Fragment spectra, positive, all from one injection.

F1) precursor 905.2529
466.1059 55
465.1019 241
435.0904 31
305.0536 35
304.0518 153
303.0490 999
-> The ion is C38H49O25+. Class: Flavonoids. Estimated probability 0.99. Elutes at 2.2 min.
Peaks: 303.0490: C15H11O7+; 465.1019: C21H21O12+

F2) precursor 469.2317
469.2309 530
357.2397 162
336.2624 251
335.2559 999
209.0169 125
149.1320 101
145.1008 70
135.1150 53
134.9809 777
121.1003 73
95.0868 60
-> Ion C22H39NaO7P+, likely [M+Na]+ of C22H39O7P; structure open. Estimated probability 0.93. Elutes at 5.7 min.
Peaks: 121.1003: C9H13+; 134.9809: CH5NaO4P+; 145.1008: C11H13+; 149.1320: C11H17+; 469.2309: C22H39NaO7P+ (precursor)

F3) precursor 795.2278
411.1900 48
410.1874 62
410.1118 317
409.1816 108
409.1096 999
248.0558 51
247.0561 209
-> The ion is C34H44NaO20+. Estimated probability 0.97. Elutes at 2.3 min.
Peaks: 247.0561: C11H12NaO5+; 409.1096: C17H22NaO10+

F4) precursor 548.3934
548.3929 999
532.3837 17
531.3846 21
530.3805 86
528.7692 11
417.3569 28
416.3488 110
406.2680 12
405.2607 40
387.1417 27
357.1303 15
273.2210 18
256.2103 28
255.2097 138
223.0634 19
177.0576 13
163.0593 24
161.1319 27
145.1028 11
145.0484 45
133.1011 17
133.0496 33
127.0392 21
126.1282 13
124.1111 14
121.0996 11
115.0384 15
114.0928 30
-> Best ion formula, uncertain: C32H54NO6+. Class: Steroids and steroid derivatives. Estimated probability 0.87. Elutes at 3.6 min.
Peaks: 115.0384: C5H7O3+; 124.1111: C8H14N+; 126.1282: C8H16N+; 127.0392: C6H7O3+; 133.0496: C5H9O4+; 133.1011: C10H13+; 145.0484: C6H9O4+; 161.1319: C12H17+; 163.0593: C6H11O5+; 223.0634: C14H9NO2+•; 255.2097: C19H27+; 273.2210: C19H29O+; 417.3569: C24H49O5+; 530.3805: C32H52NO5+ loss of H2O; 548.3929: C32H54NO6+ (precursor)

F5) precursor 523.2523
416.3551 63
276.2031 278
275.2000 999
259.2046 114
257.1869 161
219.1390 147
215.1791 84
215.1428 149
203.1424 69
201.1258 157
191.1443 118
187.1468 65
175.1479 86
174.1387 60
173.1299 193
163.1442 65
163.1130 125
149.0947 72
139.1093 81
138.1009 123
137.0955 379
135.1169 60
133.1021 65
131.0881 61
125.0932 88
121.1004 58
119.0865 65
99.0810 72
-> The ion is C27H39O10+. Another ion of the same compound would help confirm this. Estimated probability 0.94. Elutes at 3.8 min.
Peaks: 99.0810: C6H11O+; 121.1004: C9H13+; 133.1021: C10H13+; 135.1169: C10H15+; 137.0955: C9H13O+; 175.1479: C13H19+; 203.1424: C14H19O+; 215.1428: C15H19O+; 215.1791: C16H23+; 219.1390: C14H19O2+; 259.2046: C18H27O+; 275.2000: C18H27O2+

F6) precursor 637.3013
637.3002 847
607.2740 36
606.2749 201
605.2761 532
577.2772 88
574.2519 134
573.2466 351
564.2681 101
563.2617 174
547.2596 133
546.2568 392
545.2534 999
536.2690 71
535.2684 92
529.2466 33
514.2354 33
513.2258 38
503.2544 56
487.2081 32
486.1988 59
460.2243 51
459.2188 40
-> Ion C37H41N4O6+, likely [M+H]+ of C37H40N4O6; structure open. Class: Tetrapyrroles and derivatives. Estimated probability 0.99. Elutes at 8.3 min.
Ranked candidates for C37H40N4O6 [M+H]+: C=Cc1c(C)c2cc3[nH]c(cc4nc(c(CC(=O)OC)c5nc(cc1[nH]2)C(C)=C5C(=O)OC)C(CCC(=O)OC)C4C)c(C)c3C=C: 0.33; C=Cc1cc2cc3[nH]c(cc4nc(cc5nc(cc1[nH]2)C(C)=C5CCC(=O)OC)C(CCC(=O)OC)=C4C)c(C)c3CCC(=O)OC: 0.03; other: 0.64
Peaks: 503.2544: C30H35N2O5+; 535.2684: C33H35N4O3+; 545.2534: C34H33N4O3+ loss of C3H8O3; 563.2617: C34H35N4O4+ loss of C3H6O2; 573.2466: C35H33N4O4+ loss of C2H8O2; 577.2772: C35H37N4O4+ loss of C2H4O2; 605.2761: C36H37N4O5+ loss of CH4O; 637.3002: C37H41N4O6+ (precursor)

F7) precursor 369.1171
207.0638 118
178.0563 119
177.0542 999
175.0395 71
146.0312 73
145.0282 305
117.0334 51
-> No annotation. Elutes at 2.6 min.

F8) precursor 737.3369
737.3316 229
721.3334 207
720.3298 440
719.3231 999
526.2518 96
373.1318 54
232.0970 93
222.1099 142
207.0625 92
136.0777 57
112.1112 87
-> Best formula C39H46F2N4O8 as [M+H]+; not identified further. Elutes at 2.8 min.
Peaks: 112.1112: C7H14N+; 136.0777: C5H11FNO2+; 207.0625: C12H9F2O+; 719.3231: C39H45F2N4O7+ loss of H2O; 720.3298: C39H46F2N4O7+•; 737.3316: C39H47F2N4O8+ (precursor)

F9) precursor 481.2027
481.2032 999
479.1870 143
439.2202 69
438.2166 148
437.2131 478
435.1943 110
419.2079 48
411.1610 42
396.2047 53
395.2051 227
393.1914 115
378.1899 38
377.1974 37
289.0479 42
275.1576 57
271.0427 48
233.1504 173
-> Ion C22H34NaO10+, likely [M+Na]+ of C22H34O10; structure open. Estimated probability 0.95. Elutes at 3.3 min.
Peaks: 233.1504: C13H22NaO2+; 271.0427: C9H12NaO8+; 377.1974: C21H29O6+; 393.1914: C21H29O7+ loss of CH5NaO3; 411.1610: C18H28NaO9+ loss of C4H6O; 437.2131: C21H34NaO8+ loss of CO2; 481.2032: C22H34NaO10+ (precursor)

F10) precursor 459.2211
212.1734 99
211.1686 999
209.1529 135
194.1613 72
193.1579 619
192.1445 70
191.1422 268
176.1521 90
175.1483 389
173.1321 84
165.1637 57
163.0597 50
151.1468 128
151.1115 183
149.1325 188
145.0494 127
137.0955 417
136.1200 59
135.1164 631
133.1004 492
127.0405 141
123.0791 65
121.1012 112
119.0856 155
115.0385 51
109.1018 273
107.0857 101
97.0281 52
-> Ion C22H35O10+, likely [M+H]+ of C22H34O10; structure open. Estimated probability 0.95. Elutes at 3.3 min.
Ranked candidates for C22H34O10 [M+H]+: CC1=CC(=O)CC(C)(C)C1CCC(C)OC1OC(COC(=O)CC(=O)O)C(O)C(O)C1O: 0.12; other: 0.88
Peaks: 97.0281: C5H5O2+; 107.0857: C8H11+; 109.1018: C8H13+; 115.0385: C5H7O3+; 119.0856: C9H11+; 121.1012: C9H13+; 133.1004: C10H13+; 135.1164: C10H15+; 137.0955: C9H13O+; 145.0494: C6H9O4+; 149.1325: C11H17+; 151.1115: C10H15O+; 163.0597: C6H11O5+; 165.1637: C12H21+; 173.1321: C13H17+; 175.1483: C13H19+; 191.1422: C13H19O+; 193.1579: C13H21O+; 209.1529: C13H21O2+; 211.1686: C13H23O2+

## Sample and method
Organism: Solanum lycopersicum
Instrument: maXis
Study design: Untargeted LC-MS/MS metabolomics of dissected aerial tissues (leaf, stem, flower, fruit, petiole) of tomato, pepper and Bluewitch nightshade plants, to map metabolite distribution across plant parts for 3D imaging. Tissue types are compared within each species.
Preparation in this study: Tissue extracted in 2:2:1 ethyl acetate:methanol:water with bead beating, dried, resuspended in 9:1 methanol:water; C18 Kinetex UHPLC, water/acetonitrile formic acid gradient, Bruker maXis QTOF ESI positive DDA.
Method: maXis QTOF, C18, positive mode
Material: petiole
Project: 3D Nightshade MaXis
